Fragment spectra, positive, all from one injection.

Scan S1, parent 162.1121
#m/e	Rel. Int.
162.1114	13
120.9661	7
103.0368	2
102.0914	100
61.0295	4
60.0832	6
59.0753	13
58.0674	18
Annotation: Ion formula C7H16NO3+; adduct and structure open. RT = 23 s.
Fragment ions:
- m/z 102.0914 C5H12NO+ (loss of C2H4O2)
- m/z 162.1114 precursor

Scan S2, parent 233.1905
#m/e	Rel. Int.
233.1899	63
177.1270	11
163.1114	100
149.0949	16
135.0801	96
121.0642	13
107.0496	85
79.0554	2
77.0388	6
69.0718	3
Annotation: Ion formula C16H25O+; adduct and structure open. RT = 76 s.
Fragment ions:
- m/z 77.0388 C6H5+
- m/z 107.0496 C7H7O+
- m/z 121.0642 C8H9O+
- m/z 135.0801 C9H11O+ (loss of C7H14)
- m/z 163.1114 C11H15O+ (loss of C5H10)
- m/z 177.1270 C12H17O+ (loss of C4H8)
- m/z 233.1899 precursor

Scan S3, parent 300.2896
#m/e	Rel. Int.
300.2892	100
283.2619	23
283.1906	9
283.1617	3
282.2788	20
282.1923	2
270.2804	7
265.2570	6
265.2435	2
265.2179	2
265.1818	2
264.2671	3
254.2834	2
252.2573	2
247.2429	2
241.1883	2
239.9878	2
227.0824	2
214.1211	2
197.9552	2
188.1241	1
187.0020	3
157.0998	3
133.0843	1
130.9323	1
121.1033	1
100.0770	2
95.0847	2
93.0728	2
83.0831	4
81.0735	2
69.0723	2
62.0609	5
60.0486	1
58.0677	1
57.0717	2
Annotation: Ion formula C18H38NO2+; adduct and structure open. RT = 143 s.
Fragment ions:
- m/z 62.0609 C2H8NO+
- m/z 95.0847 C7H11+
- m/z 247.2429 C18H31+ (loss of 2 H2O + NH3)
- m/z 254.2834 C17H36N+ (loss of CH2O2)
- m/z 264.2671 C18H34N+ (loss of 2 H2O)
- m/z 270.2804 C17H36NO+ (loss of CH2O)
- m/z 282.2788 C18H36NO+ (loss of H2O)
- m/z 283.2619 C18H35O2+ (loss of NH3)
- m/z 300.2892 precursor

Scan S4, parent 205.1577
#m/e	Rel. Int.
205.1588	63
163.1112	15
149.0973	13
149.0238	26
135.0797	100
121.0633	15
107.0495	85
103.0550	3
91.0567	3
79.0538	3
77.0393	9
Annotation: Ion formula C14H21O+; adduct and structure open. RT = 53 s.
Fragment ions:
- m/z 77.0393 C6H5+
- m/z 107.0495 C7H7O+ (loss of C7H14)
- m/z 135.0797 C9H11O+ (loss of C5H10)
- m/z 163.1112 C11H15O+ (loss of C3H6)
- m/z 205.1588 precursor

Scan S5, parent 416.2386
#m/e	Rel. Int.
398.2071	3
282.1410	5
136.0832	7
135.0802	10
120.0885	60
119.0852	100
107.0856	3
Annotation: Unknown. RT = 41 s

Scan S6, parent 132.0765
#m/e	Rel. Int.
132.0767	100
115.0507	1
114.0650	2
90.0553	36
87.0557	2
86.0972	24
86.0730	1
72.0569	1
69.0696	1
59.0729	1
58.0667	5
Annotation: [M+H]+ of C4H9N3O2: Creatine, CN(CC(=O)O)C(=N)N. Likely class: Carboxylic acids and derivatives. RT = 23 s.
Fragment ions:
- m/z 87.0557 C3H7N2O+ (loss of CH3NO)
- m/z 90.0553 C3H8NO2+ (loss of CH2N2)
- m/z 132.0767 precursor
Chance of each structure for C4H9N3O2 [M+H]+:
- Creatine, CN(CC(=O)O)C(=N)N (94%)
- something else (6%)

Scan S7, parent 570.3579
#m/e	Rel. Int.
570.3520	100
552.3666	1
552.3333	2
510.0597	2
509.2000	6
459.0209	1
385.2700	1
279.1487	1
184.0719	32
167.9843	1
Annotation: Ion formula C30H53NO7P+; adduct and structure open. RT = 83 s.
Fragment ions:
- m/z 184.0719 C9H12O4+•
- m/z 385.2700 C18H42O6P+
- m/z 570.3520 precursor

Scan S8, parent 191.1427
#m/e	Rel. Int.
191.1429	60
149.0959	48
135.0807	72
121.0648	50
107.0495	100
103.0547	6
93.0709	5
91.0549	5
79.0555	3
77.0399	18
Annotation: Ion formula C13H19O+; adduct and structure open. RT = 43 s.
Fragment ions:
- m/z 91.0549 C7H7+
- m/z 103.0547 C8H7+ (loss of C5H12O)
- m/z 107.0495 C7H7O+ (loss of C6H12)
- m/z 121.0648 C8H9O+ (loss of C5H10)
- m/z 135.0807 C9H11O+ (loss of C4H8)
- m/z 149.0959 C10H13O+ (loss of C3H6)
- m/z 191.1429 precursor

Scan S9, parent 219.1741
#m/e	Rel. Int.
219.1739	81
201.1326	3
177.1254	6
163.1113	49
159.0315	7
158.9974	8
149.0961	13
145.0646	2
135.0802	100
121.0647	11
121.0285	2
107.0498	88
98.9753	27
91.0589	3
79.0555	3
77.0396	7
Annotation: Ion formula C15H23O+; adduct and structure open. RT = 63 s.
Fragment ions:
- m/z 107.0498 C7H7O+
- m/z 121.0647 C8H9O+ (loss of C7H14)
- m/z 135.0802 C9H11O+ (loss of C6H12)
- m/z 149.0961 C10H13O+ (loss of C5H10)
- m/z 163.1113 C11H15O+ (loss of C4H8)
- m/z 219.1739 precursor

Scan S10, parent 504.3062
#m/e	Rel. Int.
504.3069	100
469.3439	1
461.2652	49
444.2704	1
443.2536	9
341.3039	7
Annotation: LPE 18:0, C23H48NO7P, [M+Na]+ (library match). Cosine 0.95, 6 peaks. RT = 150 s.
Fragment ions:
- m/z 341.3039 C21H41O3+
- m/z 443.2536 C21H41NaO6P+ (loss of C2H7NO)
- m/z 461.2652 C21H43NaO7P+ (loss of C2H5N)
- m/z 504.3069 precursor

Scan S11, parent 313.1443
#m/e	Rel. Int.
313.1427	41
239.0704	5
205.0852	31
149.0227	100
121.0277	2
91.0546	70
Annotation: Ion formula C19H21O4+; adduct and structure open. Likely class: Benzene and substituted derivatives. RT = 61 s.
Fragment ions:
- m/z 91.0546 C7H7+
- m/z 149.0227 C8H5O3+
- m/z 205.0852 C12H13O3+
- m/z 239.0704 C15H11O3+ (loss of C4H10O)
- m/z 313.1427 precursor

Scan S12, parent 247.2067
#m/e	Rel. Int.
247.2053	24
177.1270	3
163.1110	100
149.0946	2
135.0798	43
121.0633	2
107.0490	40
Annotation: Best ion formula, uncertain: C17H27O+. RT = 89 s.
Fragment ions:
- m/z 107.0490 C7H7O+
- m/z 135.0798 C9H11O+
- m/z 163.1110 C11H15O+ (loss of C6H12)
- m/z 247.2053 precursor

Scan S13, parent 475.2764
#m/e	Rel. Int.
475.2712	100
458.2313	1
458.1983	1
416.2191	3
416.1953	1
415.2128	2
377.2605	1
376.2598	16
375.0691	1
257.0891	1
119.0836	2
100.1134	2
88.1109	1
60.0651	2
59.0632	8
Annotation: Not annotated. RT = 44 s

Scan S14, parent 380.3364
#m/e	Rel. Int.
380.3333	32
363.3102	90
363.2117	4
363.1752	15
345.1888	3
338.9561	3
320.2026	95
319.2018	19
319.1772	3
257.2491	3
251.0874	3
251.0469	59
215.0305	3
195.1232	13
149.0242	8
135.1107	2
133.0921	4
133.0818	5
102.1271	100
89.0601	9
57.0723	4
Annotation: Ion formula C20H46NO5+; adduct and structure open. RT = 113 s.
Fragment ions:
- m/z 195.1232 C8H19O5+
- m/z 363.3102 C20H43O5+ (loss of NH3)
- m/z 380.3333 precursor

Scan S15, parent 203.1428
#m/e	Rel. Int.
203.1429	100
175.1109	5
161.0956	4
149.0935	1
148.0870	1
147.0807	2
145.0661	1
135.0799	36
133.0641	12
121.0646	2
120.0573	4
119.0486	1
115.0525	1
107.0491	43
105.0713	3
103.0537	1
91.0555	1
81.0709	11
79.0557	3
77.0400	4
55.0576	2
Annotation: Ion formula C14H19O+; adduct and structure open. RT = 48 s.
Fragment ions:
- m/z 107.0491 C7H7O+ (loss of C7H12)
- m/z 121.0646 C8H9O+ (loss of C6H10)
- m/z 133.0641 C9H9O+ (loss of C5H10)
- m/z 135.0799 C9H11O+ (loss of C5H8)
- m/z 161.0956 C11H13O+ (loss of C3H6)
- m/z 175.1109 C12H15O+ (loss of C2H4)
- m/z 203.1429 precursor

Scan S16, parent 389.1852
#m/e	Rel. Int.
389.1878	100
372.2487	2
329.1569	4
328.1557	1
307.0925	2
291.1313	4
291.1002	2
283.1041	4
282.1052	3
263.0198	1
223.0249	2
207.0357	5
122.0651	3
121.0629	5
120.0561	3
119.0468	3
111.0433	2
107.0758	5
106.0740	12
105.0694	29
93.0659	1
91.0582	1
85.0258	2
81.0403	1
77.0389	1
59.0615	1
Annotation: Not annotated. RT = 33 s

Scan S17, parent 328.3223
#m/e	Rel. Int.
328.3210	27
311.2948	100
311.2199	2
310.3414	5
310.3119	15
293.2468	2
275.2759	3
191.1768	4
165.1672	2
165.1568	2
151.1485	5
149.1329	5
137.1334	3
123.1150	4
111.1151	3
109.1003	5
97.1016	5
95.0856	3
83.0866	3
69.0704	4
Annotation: Ion formula C20H42NO2+; adduct and structure open. RT = 110 s.
Fragment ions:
- m/z 69.0704 C5H9+
- m/z 97.1016 C7H13+
- m/z 109.1003 C8H13+
- m/z 149.1329 C11H17+
- m/z 151.1485 C11H19+
- m/z 310.3119 C20H40NO+ (loss of H2O)
- m/z 311.2948 C20H39O2+ (loss of NH3)
- m/z 328.3210 precursor

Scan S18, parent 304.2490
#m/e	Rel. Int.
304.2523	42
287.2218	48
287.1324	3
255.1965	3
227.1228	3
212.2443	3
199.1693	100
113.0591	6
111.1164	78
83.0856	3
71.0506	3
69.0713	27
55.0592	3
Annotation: Ion formula C16H34NO4+; adduct and structure open. RT = 97 s.
Fragment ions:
- m/z 111.1164 C8H15+
- m/z 113.0591 C6H9O2+
- m/z 199.1693 C12H23O2+
- m/z 287.2218 C16H31O4+ (loss of NH3)

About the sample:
Source: Mus musculus
Run details: time: 16 weeks of age; strain: C57BL/6; treatment: high-fat diet plus streptozotocin; material: dorsal root ganglia
Project: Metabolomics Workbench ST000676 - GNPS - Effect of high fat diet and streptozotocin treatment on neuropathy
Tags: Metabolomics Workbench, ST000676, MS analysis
